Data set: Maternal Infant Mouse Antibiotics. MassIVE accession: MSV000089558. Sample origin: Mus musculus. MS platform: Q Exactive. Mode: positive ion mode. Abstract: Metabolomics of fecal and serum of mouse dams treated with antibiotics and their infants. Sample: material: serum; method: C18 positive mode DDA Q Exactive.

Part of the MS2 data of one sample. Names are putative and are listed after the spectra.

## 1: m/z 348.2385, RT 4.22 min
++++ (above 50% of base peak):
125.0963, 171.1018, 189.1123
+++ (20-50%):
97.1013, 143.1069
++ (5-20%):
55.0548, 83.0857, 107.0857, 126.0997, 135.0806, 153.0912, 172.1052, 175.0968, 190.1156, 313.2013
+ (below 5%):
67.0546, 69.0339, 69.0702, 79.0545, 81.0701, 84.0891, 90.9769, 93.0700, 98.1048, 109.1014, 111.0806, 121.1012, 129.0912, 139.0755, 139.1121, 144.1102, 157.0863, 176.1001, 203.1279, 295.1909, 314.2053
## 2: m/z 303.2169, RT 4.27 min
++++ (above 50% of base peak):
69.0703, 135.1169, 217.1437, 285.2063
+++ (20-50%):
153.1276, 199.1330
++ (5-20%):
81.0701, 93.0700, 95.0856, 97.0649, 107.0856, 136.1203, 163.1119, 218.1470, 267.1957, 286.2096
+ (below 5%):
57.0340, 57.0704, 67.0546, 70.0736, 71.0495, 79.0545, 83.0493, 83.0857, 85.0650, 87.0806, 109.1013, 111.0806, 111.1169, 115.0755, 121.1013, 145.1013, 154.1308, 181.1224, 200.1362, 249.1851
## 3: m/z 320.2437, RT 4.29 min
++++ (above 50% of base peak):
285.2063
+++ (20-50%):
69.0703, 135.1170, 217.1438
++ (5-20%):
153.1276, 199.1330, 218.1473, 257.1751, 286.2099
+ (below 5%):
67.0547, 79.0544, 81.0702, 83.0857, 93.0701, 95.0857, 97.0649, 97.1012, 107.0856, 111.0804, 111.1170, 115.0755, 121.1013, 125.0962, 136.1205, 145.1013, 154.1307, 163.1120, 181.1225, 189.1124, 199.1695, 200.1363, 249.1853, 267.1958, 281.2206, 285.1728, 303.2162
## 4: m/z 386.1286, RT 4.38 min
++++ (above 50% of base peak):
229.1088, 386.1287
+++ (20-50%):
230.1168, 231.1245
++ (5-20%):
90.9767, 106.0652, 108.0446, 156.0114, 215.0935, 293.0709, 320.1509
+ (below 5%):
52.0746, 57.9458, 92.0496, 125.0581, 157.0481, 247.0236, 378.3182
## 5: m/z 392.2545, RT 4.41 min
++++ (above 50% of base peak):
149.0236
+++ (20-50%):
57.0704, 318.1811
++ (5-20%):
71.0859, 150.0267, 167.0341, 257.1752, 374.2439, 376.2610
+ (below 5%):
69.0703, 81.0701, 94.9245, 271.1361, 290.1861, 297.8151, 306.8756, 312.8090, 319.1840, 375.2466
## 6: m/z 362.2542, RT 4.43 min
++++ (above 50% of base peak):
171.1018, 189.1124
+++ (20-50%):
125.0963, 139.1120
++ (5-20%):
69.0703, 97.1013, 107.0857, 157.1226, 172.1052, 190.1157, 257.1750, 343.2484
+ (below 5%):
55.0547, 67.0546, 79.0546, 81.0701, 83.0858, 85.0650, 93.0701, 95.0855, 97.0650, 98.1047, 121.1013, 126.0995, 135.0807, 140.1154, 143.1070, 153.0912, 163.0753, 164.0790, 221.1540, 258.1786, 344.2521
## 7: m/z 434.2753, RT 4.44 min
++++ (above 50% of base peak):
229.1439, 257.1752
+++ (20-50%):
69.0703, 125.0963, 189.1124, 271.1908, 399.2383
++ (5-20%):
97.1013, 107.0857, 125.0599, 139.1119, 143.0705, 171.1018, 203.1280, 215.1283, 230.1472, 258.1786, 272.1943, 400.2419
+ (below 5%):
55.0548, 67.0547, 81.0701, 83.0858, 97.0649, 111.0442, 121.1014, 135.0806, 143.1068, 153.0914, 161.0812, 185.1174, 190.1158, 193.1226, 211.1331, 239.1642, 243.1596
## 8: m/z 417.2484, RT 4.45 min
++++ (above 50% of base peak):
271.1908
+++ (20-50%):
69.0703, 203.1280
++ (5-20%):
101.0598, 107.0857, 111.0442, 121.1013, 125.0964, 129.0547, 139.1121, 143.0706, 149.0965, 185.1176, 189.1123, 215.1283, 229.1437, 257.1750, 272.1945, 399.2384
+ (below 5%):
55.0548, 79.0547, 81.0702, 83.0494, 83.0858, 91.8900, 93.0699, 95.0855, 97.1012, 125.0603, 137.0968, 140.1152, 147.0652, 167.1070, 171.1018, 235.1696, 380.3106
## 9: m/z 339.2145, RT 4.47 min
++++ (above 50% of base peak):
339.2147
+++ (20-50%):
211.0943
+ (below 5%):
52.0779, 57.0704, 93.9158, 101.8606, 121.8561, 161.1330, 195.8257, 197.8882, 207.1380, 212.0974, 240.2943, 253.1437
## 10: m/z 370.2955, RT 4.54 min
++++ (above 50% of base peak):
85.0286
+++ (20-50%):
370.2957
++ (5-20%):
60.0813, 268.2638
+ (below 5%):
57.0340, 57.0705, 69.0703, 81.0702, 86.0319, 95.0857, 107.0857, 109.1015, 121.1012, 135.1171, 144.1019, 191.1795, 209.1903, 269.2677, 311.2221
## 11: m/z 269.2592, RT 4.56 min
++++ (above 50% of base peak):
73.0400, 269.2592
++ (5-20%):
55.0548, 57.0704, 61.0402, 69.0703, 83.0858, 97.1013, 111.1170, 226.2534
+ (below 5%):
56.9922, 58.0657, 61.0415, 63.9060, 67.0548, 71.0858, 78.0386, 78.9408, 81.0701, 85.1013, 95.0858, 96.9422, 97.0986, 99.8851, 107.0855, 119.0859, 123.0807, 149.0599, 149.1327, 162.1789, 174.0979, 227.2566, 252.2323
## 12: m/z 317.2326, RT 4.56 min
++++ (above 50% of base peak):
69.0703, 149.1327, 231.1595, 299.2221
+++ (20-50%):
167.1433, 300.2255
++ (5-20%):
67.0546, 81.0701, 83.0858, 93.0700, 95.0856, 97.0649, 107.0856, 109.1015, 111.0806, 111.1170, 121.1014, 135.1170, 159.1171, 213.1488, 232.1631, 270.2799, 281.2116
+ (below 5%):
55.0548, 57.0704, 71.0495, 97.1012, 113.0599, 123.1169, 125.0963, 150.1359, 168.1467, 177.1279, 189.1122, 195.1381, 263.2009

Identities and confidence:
1 (348.2385): Assigned ions: 313.2013 C17H29O5+, 189.1123 C9H17O4+, 171.1018 C9H15O3+, 143.1069 C8H15O2+, 125.0963 C8H13O+, 97.1013 C7H13+. Ion C17H34NO6+, likely [M+NH4]+ of C17H30O6; structure open. Class: Fatty Acyls.
2 (303.2169): Ion C16H31O5+, likely [M+H]+ of C16H30O5; structure open.
Candidates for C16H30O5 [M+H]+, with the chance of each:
- CC(C)(CO)COC(=O)CCCCCCCCCC(=O)O (in silico) 0.18
- something else 0.82
3 (320.2437): Ion C16H34NO5+, likely [M+NH4]+ of C16H30O5; structure open.
4 (386.1286): Peaks explained: 231.1245 C12H15N4O+, 229.1088 C12H13N4O+, 156.0114 C6H6NO2S+, 106.0652 C7H8N+. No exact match. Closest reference: Sulfapyrazole, Cc1cc(NS(=O)(=O)c2ccc(N)cc2)n(-c2ccccc2)n1 ([M+H]+ 329.1067), shifted by +57.0215 (+C2H3NO). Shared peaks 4, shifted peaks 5. Likely C18H19N5O3S, observed as [M+H]+. The formula is firmer than the structure.
5 (392.2545): Ion C21H34N3O4+, likely [M+H]+ of C21H33N3O4; structure open.
Candidates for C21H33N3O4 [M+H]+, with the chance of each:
- CC(C)(C)C(=O)Nc1cc(NC(=O)C(C)(C)C)c(O)c(NC(=O)C(C)(C)C)c1 (in silico) 0.19
- something else 0.81
6 (362.2542): Ion C18H36NO6+, likely [M+NH4]+ of C18H32O6; structure open. Class: Fatty Acyls.
7 (434.2753): Ion C21H40NO8+, likely [M+NH4]+ of C21H36O8; structure open.
Candidates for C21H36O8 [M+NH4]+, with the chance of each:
- CC(C)(COC(=O)CCCCCCCC(=O)O)COC(=O)CCCCCC(=O)O (in silico) 0.21
- something else 0.79
8 (417.2484): Ion C21H37O8+, likely [M+H]+ of C21H36O8; structure open.
Candidates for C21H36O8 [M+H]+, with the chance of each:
- CC(C)(COC(=O)CCCCCCCCC(=O)O)COC(=O)CCCCC(=O)O (in silico) 0.20
- something else 0.80
9 (339.2145): Ion C17H32NaO5+, likely [M+Na]+ of C17H32O5; structure open. Another ion of the same compound would help confirm this.
10 (370.2955): Lipid: CAR 14:1 (C21H39NO4, [M+H]+). The chain is known only by its carbons and double bonds.
11 (269.2592): Fragment formulas: 226.2534 C15H32N+, 111.1170 C8H15+, 97.1013 C7H13+, 83.0858 C6H11+, 73.0400 C2H5N2O+, 69.0703 C5H9+. Ion C16H33N2O+, likely [M+H]+ of C16H32N2O; structure open.
12 (317.2326): Ion C17H33O5+, likely [M+H]+ of C17H32O5; structure open.
Candidates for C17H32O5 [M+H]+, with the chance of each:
- CC(C)(CO)COC(=O)CCCCCCCCCCC(=O)O (in silico) 0.21
- 12-(5-hydroxypentoxy)-12-oxododecanoic acid, O=C(O)CCCCCCCCCCC(=O)OCCCCCO 0.05
- something else 0.74
